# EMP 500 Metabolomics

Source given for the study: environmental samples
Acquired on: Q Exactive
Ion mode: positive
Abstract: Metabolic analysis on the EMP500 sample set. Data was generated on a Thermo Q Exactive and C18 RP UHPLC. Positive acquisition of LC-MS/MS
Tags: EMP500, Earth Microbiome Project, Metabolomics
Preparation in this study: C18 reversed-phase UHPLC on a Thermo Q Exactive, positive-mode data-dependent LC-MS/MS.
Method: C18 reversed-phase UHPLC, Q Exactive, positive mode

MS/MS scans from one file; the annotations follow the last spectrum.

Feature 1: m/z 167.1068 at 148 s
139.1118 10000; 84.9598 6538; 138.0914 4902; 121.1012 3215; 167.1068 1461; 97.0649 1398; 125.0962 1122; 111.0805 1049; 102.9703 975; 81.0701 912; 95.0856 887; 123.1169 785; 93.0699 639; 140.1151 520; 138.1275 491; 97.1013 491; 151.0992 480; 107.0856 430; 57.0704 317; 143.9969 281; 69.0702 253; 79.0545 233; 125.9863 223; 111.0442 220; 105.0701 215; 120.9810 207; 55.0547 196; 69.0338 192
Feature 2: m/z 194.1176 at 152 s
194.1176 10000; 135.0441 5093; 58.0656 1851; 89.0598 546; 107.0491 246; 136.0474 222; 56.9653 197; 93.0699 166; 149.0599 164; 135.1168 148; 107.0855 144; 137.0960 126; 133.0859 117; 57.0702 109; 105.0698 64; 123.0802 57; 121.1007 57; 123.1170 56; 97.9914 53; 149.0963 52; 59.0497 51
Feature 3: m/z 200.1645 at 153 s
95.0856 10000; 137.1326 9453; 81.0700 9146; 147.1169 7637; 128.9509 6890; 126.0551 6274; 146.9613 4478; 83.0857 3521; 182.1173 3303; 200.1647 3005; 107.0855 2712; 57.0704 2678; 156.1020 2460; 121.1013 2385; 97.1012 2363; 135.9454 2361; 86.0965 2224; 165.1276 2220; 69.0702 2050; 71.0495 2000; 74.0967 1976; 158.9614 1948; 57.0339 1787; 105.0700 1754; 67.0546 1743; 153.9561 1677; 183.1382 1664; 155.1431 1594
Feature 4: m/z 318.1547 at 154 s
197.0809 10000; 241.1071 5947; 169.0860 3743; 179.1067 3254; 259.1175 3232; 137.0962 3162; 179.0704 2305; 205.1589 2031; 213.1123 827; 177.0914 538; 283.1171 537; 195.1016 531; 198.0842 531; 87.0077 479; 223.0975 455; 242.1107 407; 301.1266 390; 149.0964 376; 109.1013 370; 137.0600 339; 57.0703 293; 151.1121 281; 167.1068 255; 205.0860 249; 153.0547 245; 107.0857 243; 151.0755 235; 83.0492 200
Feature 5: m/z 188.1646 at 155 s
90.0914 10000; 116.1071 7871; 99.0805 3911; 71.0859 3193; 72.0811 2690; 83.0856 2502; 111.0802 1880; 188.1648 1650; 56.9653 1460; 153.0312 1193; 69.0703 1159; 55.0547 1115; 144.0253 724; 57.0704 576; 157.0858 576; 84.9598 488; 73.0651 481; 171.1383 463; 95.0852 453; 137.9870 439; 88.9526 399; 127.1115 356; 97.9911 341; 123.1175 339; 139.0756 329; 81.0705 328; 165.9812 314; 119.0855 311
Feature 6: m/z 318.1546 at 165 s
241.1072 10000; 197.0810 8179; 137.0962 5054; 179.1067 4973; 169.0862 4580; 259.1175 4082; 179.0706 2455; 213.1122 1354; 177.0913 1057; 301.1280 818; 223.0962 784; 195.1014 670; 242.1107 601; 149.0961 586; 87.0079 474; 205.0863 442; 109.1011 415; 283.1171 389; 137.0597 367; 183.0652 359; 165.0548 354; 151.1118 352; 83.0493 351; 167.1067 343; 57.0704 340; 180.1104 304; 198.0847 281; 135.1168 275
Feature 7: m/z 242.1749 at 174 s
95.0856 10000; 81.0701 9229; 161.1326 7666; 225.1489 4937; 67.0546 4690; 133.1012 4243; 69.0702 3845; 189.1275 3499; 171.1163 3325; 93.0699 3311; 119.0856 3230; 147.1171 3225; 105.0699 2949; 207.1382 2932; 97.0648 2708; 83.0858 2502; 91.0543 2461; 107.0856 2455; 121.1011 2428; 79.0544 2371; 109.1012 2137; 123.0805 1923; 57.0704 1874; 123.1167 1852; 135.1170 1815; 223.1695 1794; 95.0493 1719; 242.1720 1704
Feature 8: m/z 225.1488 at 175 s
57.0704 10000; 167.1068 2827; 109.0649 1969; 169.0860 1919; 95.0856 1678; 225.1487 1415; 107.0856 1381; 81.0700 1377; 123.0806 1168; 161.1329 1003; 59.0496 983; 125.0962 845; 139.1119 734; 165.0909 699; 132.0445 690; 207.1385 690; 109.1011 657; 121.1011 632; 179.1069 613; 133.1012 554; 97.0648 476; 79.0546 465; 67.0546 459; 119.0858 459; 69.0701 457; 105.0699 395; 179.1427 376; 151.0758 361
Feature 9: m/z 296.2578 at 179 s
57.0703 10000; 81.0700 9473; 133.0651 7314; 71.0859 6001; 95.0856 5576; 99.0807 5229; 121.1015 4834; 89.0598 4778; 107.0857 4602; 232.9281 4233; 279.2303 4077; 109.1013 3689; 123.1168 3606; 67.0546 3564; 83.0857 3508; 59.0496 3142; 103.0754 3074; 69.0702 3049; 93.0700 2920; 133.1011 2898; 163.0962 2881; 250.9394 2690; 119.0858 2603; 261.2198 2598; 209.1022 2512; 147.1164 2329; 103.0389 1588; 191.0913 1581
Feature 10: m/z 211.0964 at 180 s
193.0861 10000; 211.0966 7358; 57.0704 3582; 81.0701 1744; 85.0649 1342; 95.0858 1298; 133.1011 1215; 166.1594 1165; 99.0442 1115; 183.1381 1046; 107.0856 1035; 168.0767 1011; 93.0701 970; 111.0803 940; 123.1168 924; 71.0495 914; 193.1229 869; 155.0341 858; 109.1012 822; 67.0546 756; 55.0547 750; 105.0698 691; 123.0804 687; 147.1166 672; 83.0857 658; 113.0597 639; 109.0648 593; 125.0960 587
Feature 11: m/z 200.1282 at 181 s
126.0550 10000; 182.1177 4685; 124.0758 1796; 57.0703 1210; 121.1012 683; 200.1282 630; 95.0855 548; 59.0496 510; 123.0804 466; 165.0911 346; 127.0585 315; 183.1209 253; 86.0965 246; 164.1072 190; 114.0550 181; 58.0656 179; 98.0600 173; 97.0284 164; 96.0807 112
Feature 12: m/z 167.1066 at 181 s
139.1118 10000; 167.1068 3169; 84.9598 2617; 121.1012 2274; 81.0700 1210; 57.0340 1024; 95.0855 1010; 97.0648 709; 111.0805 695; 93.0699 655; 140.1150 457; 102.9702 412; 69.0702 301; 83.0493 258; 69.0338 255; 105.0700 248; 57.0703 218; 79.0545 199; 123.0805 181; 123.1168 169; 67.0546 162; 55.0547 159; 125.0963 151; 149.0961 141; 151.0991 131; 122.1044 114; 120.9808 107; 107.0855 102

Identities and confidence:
1 (167.1068): Composition C10H15O2+; not identified further.
Chance of each structure for C10H14O2 [M+H]+: 22% Camphorquinone, CC12CCC(C(=O)C1=O)C2(C)C | 78% none of these
Peaks: m/z 81.0701 C6H9+ (loss of C4H6O2) | m/z 93.0699 C7H9+ (loss of C3H6O2) | m/z 95.0856 C7H11+ (loss of C3H4O2) | m/z 97.0649 C6H9O+ (loss of C4H6O) | m/z 97.1013 C7H13+ (loss of C3H2O2) | m/z 107.0856 C8H11+ (loss of C2H4O2) | m/z 111.0805 C7H11O+ (loss of C3H4O) | m/z 121.1012 C9H13+ (loss of CH2O2) | m/z 123.1169 C9H15+ (loss of CO2) | m/z 125.0962 C8H13O+ (loss of C2H2O) | m/z 139.1118 C9H15O+ (loss of CO) | m/z 167.1068 C10H15O2+ (precursor)
2 (194.1176): Composition C11H16NO2+; not identified further.
Chance of each structure for C11H16NO2 [M]+: 15% (4-carboxyphenyl)methyl-trimethylazanium, C[N+](C)(C)Cc1ccc(C(=O)O)cc1 | 85% none of these
Peaks: m/z 58.0656 C3H8N+ (loss of C8H8O2) | m/z 107.0491 C7H7O+ (loss of C4H9NO) | m/z 135.0441 C8H7O2+ (loss of C3H9N) | m/z 194.1176 C11H16NO2+ (precursor)
3 (200.1645): Composition C11H22NO2+; not identified further.
Peaks: m/z 57.0339 C3H5O+ (loss of C8H17NO) | m/z 57.0704 C4H9+ (loss of C7H13NO2) | m/z 67.0546 C5H7+ (loss of C6H15NO2) | m/z 69.0702 C5H9+ (loss of C6H13NO2) | m/z 71.0495 C4H7O+ (loss of C7H15NO) | m/z 74.0967 C4H12N+ (loss of C7H10O2) | m/z 81.0700 C6H9+ (loss of C5H13NO2) | m/z 83.0857 C6H11+ (loss of C5H11NO2) | m/z 86.0965 C5H12N+ (loss of C6H10O2) | m/z 95.0856 C7H11+ (loss of C4H11NO2) | m/z 97.1012 C7H13+ (loss of C4H9NO2) | m/z 105.0700 C8H9+ (loss of C3H13NO2) | m/z 107.0855 C8H11+ (loss of C3H11NO2) | m/z 121.1013 C9H13+ (loss of C2H9NO2) | m/z 137.1326 C10H17+ (loss of CH5NO2) | m/z 147.1169 C11H15+ (loss of 2 H2O + NH3) | m/z 155.1431 C10H19O+ (loss of CH3NO) | m/z 156.1020 C8H14NO2+ (loss of C3H8) | m/z 165.1276 C11H17O+ (loss of H2O + NH3) | m/z 183.1382 C11H19O2+ (loss of NH3) | m/z 200.1647 C11H22NO2+ (precursor)
4 (318.1547): Likely formula C14H20O7 ([M+NH4]+, ion C14H24NO7+).
Peaks: m/z 87.0077 C3H3O3+ | m/z 137.0962 C9H13O+ (loss of C5H11NO6) | m/z 169.0860 C9H13O3+ (loss of C5H11NO4) | m/z 177.0914 C11H13O2+ (loss of C3H11NO5) | m/z 179.1067 C11H15O2+ (loss of C3H9NO5) | m/z 195.1016 C11H15O3+ (loss of C3H9NO4) | m/z 197.0809 C10H13O4+ (loss of C4H11NO3) | m/z 213.1123 C11H17O4+ (loss of C3H7NO3) | m/z 223.0975 C12H15O4+ (loss of C2H9NO3) | m/z 241.1071 C12H17O5+ (loss of C2H7NO2) | m/z 259.1175 C12H19O6+ (loss of C2H5NO) | m/z 283.1171 C14H19O6+ (loss of H2O + NH3)
5 (188.1646): Likely formula C10H21NO2 ([M+H]+, ion C10H22NO2+).
Chance of each structure for C10H21NO2 [M+H]+: 18% N-(1-hydroxy-2-methylpropan-2-yl)hexanamide, CCCCCC(=O)NC(C)(C)CO | 3% (2-amino-2-methylpropyl) hexanoate, CCCCCC(=O)OCC(C)(C)N | 79% none of these
Peaks: m/z 55.0547 C4H7+ (loss of C6H15NO2) | m/z 57.0704 C4H9+ (loss of C6H13NO2) | m/z 69.0703 C5H9+ (loss of C5H13NO2) | m/z 71.0859 C5H11+ (loss of C5H11NO2) | m/z 72.0811 C4H10N+ (loss of C6H12O2) | m/z 73.0651 C4H9O+ (loss of C6H13NO) | m/z 83.0856 C6H11+ (loss of C4H11NO2) | m/z 90.0914 C4H12NO+ (loss of C6H10O) | m/z 95.0852 C7H11+ (loss of C3H11NO2) | m/z 99.0805 C6H11O+ (loss of C4H11NO) | m/z 111.0802 C7H11O+ (loss of C3H11NO) | m/z 116.1071 C6H14NO+ (loss of C4H8O) | m/z 171.1383 C10H19O2+ (loss of NH3) | m/z 188.1648 C10H22NO2+ (precursor)
6 (318.1546): Likely formula C14H20O7 ([M+NH4]+, ion C14H24NO7+).
Peaks: m/z 87.0079 C3H3O3+ | m/z 109.1011 C8H13+ | m/z 137.0962 C9H13O+ (loss of C5H11NO6) | m/z 149.0961 C10H13O+ (loss of C4H11NO6) | m/z 169.0862 C9H13O3+ (loss of C5H11NO4) | m/z 177.0913 C11H13O2+ (loss of C3H11NO5) | m/z 179.1067 C11H15O2+ (loss of C3H9NO5) | m/z 195.1014 C11H15O3+ (loss of C3H9NO4) | m/z 197.0810 C10H13O4+ (loss of C4H11NO3) | m/z 205.0863 C12H13O3+ (loss of C2H11NO4) | m/z 213.1122 C11H17O4+ (loss of C3H7NO3) | m/z 223.0962 C12H15O4+ (loss of C2H9NO3) | m/z 241.1072 C12H17O5+ (loss of C2H7NO2) | m/z 259.1175 C12H19O6+ (loss of C2H5NO) | m/z 301.1280 C14H21O7+ (loss of NH3)
7 (242.1749): Composition C13H24NO3+; not identified further.
Peaks: m/z 57.0704 C4H9+ (loss of C9H15NO3) | m/z 67.0546 C5H7+ (loss of C8H17NO3) | m/z 69.0702 C5H9+ (loss of C8H15NO3) | m/z 79.0544 C6H7+ (loss of C7H17NO3) | m/z 81.0701 C6H9+ (loss of C7H15NO3) | m/z 83.0858 C6H11+ (loss of C7H13NO3) | m/z 91.0543 C7H7+ (loss of C6H17NO3) | m/z 93.0699 C7H9+ (loss of C6H15NO3) | m/z 95.0493 C6H7O+ (loss of C7H17NO2) | m/z 95.0856 C7H11+ (loss of C6H13NO3) | m/z 97.0648 C6H9O+ (loss of C7H15NO2) | m/z 105.0699 C8H9+ (loss of C5H15NO3) | m/z 107.0856 C8H11+ (loss of C5H13NO3) | m/z 109.1012 C8H13+ (loss of C5H11NO3) | m/z 119.0856 C9H11+ (loss of C4H13NO3) | m/z 121.1011 C9H13+ (loss of C4H11NO3) | m/z 123.0805 C8H11O+ (loss of C5H13NO2) | m/z 123.1167 C9H15+ (loss of C4H9NO3) | m/z 133.1012 C10H13+ (loss of C3H11NO3) | m/z 135.1170 C10H15+ (loss of C3H9NO3) | m/z 147.1171 C11H15+ (loss of C2H9NO3) | m/z 161.1326 C12H17+ (loss of CH7NO3) | m/z 171.1163 C13H15+ (loss of H9NO3) | m/z 189.1275 C13H17O+ (loss of 2 H2O + NH3) | m/z 207.1382 C13H19O2+ (loss of H2O + NH3) | m/z 225.1489 C13H21O3+ (loss of NH3)
8 (225.1488): Composition C13H21O3+; not identified further.
Peaks: m/z 57.0704 C4H9+ (loss of C9H12O3) | m/z 59.0496 C3H7O+ (loss of C10H14O2) | m/z 67.0546 C5H7+ (loss of C8H14O3) | m/z 69.0701 C5H9+ (loss of C8H12O3) | m/z 79.0546 C6H7+ (loss of C7H14O3) | m/z 81.0700 C6H9+ (loss of C7H12O3) | m/z 95.0856 C7H11+ (loss of C6H10O3) | m/z 97.0648 C6H9O+ (loss of C7H12O2) | m/z 107.0856 C8H11+ (loss of C5H10O3) | m/z 109.0649 C7H9O+ (loss of C6H12O2) | m/z 109.1011 C8H13+ (loss of C5H8O3) | m/z 119.0858 C9H11+ (loss of C4H10O3) | m/z 121.1011 C9H13+ (loss of C4H8O3) | m/z 123.0806 C8H11O+ (loss of C5H10O2) | m/z 125.0962 C8H13O+ (loss of C5H8O2) | m/z 133.1012 C10H13+ (loss of C3H8O3) | m/z 139.1119 C9H15O+ (loss of C4H6O2) | m/z 161.1329 C12H17+ (loss of CH2O2 + H2O) | m/z 165.0909 C10H13O2+ (loss of C3H8O) | m/z 167.1068 C10H15O2+ (loss of C3H6O) | m/z 169.0860 C9H13O3+ (loss of C4H8) | m/z 179.1069 C11H15O2+ (loss of C2H6O) | m/z 207.1385 C13H19O2+ (loss of H2O) | m/z 225.1487 C13H21O3+ (precursor)
9 (296.2578): Likely formula C18H30O2 ([M+NH4]+, ion C18H34NO2+).
Peaks: m/z 57.0703 C4H9+ | m/z 59.0496 C3H7O+ | m/z 67.0546 C5H7+ | m/z 69.0702 C5H9+ | m/z 71.0859 C5H11+ | m/z 81.0700 C6H9+ | m/z 83.0857 C6H11+ | m/z 93.0700 C7H9+ | m/z 95.0856 C7H11+ | m/z 99.0807 C6H11O+ (loss of C12H23NO) | m/z 103.0754 C5H11O2+ (loss of C13H23N) | m/z 107.0857 C8H11+ (loss of C10H23NO2) | m/z 109.1013 C8H13+ (loss of C10H21NO2) | m/z 119.0858 C9H11+ (loss of C9H23NO2) | m/z 121.1015 C9H13+ (loss of C9H21NO2) | m/z 123.1168 C9H15+ (loss of C9H19NO2) | m/z 133.0651 C9H9O+ (loss of C9H25NO) | m/z 133.1011 C10H13+ (loss of C8H21NO2) | m/z 147.1164 C11H15+ (loss of C7H19NO2)
10 (211.0964): Composition C11H15O4+; not identified further.
Peaks: m/z 55.0547 C4H7+ (loss of C7H8O4) | m/z 57.0704 C4H9+ (loss of C7H6O4) | m/z 67.0546 C5H7+ (loss of C6H8O4) | m/z 71.0495 C4H7O+ (loss of C7H8O3) | m/z 81.0701 C6H9+ (loss of C5H6O4) | m/z 83.0857 C6H11+ (loss of C5H4O4) | m/z 85.0649 C5H9O+ (loss of C6H6O3) | m/z 93.0701 C7H9+ (loss of C4H6O4) | m/z 95.0858 C7H11+ (loss of C4H4O4) | m/z 99.0442 C5H7O2+ (loss of C6H8O2) | m/z 105.0698 C8H9+ (loss of C3H6O4) | m/z 107.0856 C8H11+ (loss of C3H4O4) | m/z 109.0648 C7H9O+ (loss of C4H6O3) | m/z 109.1012 C8H13+ (loss of C3H2O4) | m/z 111.0803 C7H11O+ (loss of C4H4O3) | m/z 113.0597 C6H9O2+ (loss of C5H6O2) | m/z 123.0804 C8H11O+ (loss of C3H4O3) | m/z 123.1168 C9H15+ (loss of C2O4) | m/z 125.0960 C8H13O+ (loss of C3H2O3) | m/z 133.1011 C10H13+ (loss of CH2O4) | m/z 155.0341 C7H7O4+ (loss of C4H8) | m/z 193.0861 C11H13O3+ (loss of H2O) | m/z 211.0966 C11H15O4+ (precursor)
11 (200.1282): Likely formula C10H17NO3 ([M+H]+, ion C10H18NO3+).
Peaks: m/z 57.0703 C4H9+ (loss of C6H9NO3) | m/z 59.0496 C3H7O+ (loss of C7H11NO2) | m/z 95.0855 C7H11+ (loss of C3H7NO3) | m/z 121.1012 C9H13+ (loss of CH5NO3) | m/z 123.0804 C8H11O+ (loss of C2H7NO2) | m/z 124.0758 C7H10NO+ (loss of C3H8O2) | m/z 126.0550 C6H8NO2+ (loss of C4H10O) | m/z 182.1177 C10H16NO2+ (loss of H2O) | m/z 200.1282 C10H18NO3+ (precursor)
12 (167.1066): Composition C10H15O2+; not identified further.
Peaks: m/z 57.0340 C3H5O+ (loss of C7H10O) | m/z 81.0700 C6H9+ (loss of C4H6O2) | m/z 93.0699 C7H9+ (loss of C3H6O2) | m/z 95.0855 C7H11+ (loss of C3H4O2) | m/z 97.0648 C6H9O+ (loss of C4H6O) | m/z 111.0805 C7H11O+ (loss of C3H4O) | m/z 121.1012 C9H13+ (loss of CH2O2) | m/z 139.1118 C9H15O+ (loss of CO) | m/z 167.1068 C10H15O2+ (precursor)
